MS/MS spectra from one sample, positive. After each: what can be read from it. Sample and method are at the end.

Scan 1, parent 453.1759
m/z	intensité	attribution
391.139	67	C20H23O8+ (C2H6O2 lost)
323.149	8	C17H23O6+
261.113	5	C15H17O4+
255.087	27	C12H15O6+
249.112	9	C14H17O4+
217.086	18	C13H13O3+
207.066	6	C11H11O4+
199.097	30	C10H15O4+
193.050	74	C10H9O4+
181.050	18	C9H9O4+
175.038	2
163.039	100	C9H7O3+
149.024	50	C8H5O3+
133.029	6	C8H5O2+
131.034	4	C5H7O4+
113.023	40	C5H5O3+
85.029	4
69.070	28	C5H9+
ID: Ion C22H29O10+, likely [M+H]+ of C22H28O10; structure open. (p = 0.96). RT 926 s.

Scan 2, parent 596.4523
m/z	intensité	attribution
596.452	14	precursor
579.446	13
578.442	33	C34H60NO6+ (H2O lost)
561.435	22
560.432	60	C34H58NO5+ (2 H2O lost)
543.424	8
542.421	33	C34H56NO4+ (3 H2O lost)
518.421	12	C32H56NO4+ (C2H6O3 lost)
500.411	17	C32H54NO3+ (C2H8O4 lost)
324.254	9	C19H34NO3+
313.220	9
312.218	65	C17H30NO4+
306.244	10	C19H32NO2+
294.207	38	C17H28NO3+
284.222	17	C16H30NO3+
282.208	5
266.212	20	C16H28NO2+
252.196	11	C15H26NO2+
240.160	9	C13H22NO3+
210.149	10	C12H20NO2+
198.149	8	C11H20NO2+
196.134	10	C11H18NO2+
175.148	10	C13H19+
157.106	6
156.102	100	C8H14NO2+
147.117	10	C11H15+
135.117	6	C10H15+
123.117	6	C9H15+
121.101	6	C9H13+
119.086	5	C9H11+
111.080	18	C7H11O+
109.101	5	C8H13+
107.085	5	C8H11+
96.081	8	C6H10N+
95.086	10	C7H11+
81.070	5	C6H9+
ID: The ion is C34H62NO7+. (p = 0.91). RT 927 s.

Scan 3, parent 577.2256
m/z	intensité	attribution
461.142	100	C21H26NaO10+
461.089	7
430.527	5
375.148	11
325.128	9	C16H21O7+
323.153	10
277.070	12	C14H13O6+
217.087	5	C13H13O3+
193.050	9	C10H9O4+
173.098	6
154.047	4
149.024	10	C8H5O3+
121.102	5	C9H13+
ID: Ion C27H38NaO12+, likely [M+Na]+ of C27H38O12; structure open. (p = 0.90). RT 912 s.

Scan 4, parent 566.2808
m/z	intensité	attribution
448.180	5	C19H30NO11+
246.144	4
244.147	8
173.080	4	C8H13O4+
155.070	33	C8H11O3+
140.106	4
119.070	6	C5H11O3+
101.059	7	C5H9O2+
87.044	16	C4H7O2+
69.033	100	C4H5O+
ID: Ion C25H44NO13+, likely [M+NH4]+ of C25H40O13; structure open. (p = 0.98). RT 923 s.
Structure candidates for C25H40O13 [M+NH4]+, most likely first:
  COC(=O)CC(C)OC(=O)CC(C)OC(=O)CC(C)OC(=O)CC(C)OC(=O)CC(C)OC(=O)CC(C)O (in silico), p=0.20
  other, p=0.80

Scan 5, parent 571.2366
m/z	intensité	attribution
571.232	9	precursor
471.183	10	C20H32NaO11+
467.190	20
385.148	37	C16H26NaO9+
381.153	59	C17H26NaO8+
367.137	15	C16H24NaO8+
299.111	63	C12H20NaO7+
295.116	100	C13H20NaO6+
281.100	78	C12H18NaO6+
213.074	35	C8H14NaO5+
209.079	42	C9H14NaO4+
195.063	52	C8H12NaO4+
ID: Ion C25H40NaO13+, likely [M+Na]+ of C25H40O13; structure open. Class: Carboxylic acids and derivatives. (p = 0.99). RT 924 s.
Structure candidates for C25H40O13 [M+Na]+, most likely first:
  COC(=O)CC(C)OC(=O)CC(C)OC(=O)CC(C)OC(=O)CC(C)OC(=O)CC(C)OC(=O)CC(C)O (in silico), p=0.18
  CCC(O)C(=O)OC(CC)C(=O)OC(CC)C(=O)OC(CC)C(=O)OC(CC)C(=O)OC(CC)C(=O)OC, p=0.04
  other, p=0.78

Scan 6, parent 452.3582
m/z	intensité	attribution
387.237	7
277.031	6
202.007	7
194.806	6
194.053	7
193.050	14
189.055	7
187.110	7
170.133	6
157.122	94	C9H17O2+
149.023	12
122.014	5
117.091	20	C6H13O2+
115.075	70	C6H11O2+
109.101	7	C8H13+
99.081	47	C6H11O+
97.064	15	C6H9O+
81.070	24	C6H9+
75.035	6
59.049	38	C3H7O+
57.033	100	C3H5O+
56.026	7
ID: Ion C23H50NO7+, likely [M+NH4]+ of C23H46O7; structure open. (p = 0.91). RT 914 s.

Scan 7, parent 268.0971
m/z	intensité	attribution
268.098	100	precursor
241.105	1
240.103	3	C15H14NO2+ (CO lost)
213.111	3
212.108	18	C14H14NO+ (C2O2 lost)
184.113	2	C13H14N+ (C3O3 lost)
ID: The ion is C16H14NO3+. Class: Coumarins and derivatives. (p = 0.99). RT 935 s.
Structure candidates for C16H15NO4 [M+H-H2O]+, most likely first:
  Coumarin 343, O=C(O)c1cc2cc3c4c(c2oc1=O)CCCN4CCC3, p=0.30
  other, p=0.70

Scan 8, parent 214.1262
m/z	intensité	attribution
214.126	42	precursor
158.027	2
141.001	5
102.001	100	C3H4NOS+
71.085	11	C5H11+ (*CCCCC)
57.070	5	C4H9+ (*CCCC)
ID: Best structure, with high confidence: Octhilinone, CCCCCCCCn1sccc1=O (C11H19NOS, [M+H]+). (p = 0.91). RT 909 s.
Structure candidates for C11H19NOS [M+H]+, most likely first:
  Octhilinone, CCCCCCCCn1sccc1=O, p=0.91
  other, p=0.09

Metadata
Source given for the study: environmental samples
Instrument: Q Exactive
Preparation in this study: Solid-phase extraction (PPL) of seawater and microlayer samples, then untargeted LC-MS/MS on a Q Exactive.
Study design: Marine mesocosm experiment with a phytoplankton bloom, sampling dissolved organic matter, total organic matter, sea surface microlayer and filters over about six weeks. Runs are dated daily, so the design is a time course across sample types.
Sample metadata: material: total organic matter; setting: seaspray mesocosm; extract: solid-phase extraction (PPL)
Dataset: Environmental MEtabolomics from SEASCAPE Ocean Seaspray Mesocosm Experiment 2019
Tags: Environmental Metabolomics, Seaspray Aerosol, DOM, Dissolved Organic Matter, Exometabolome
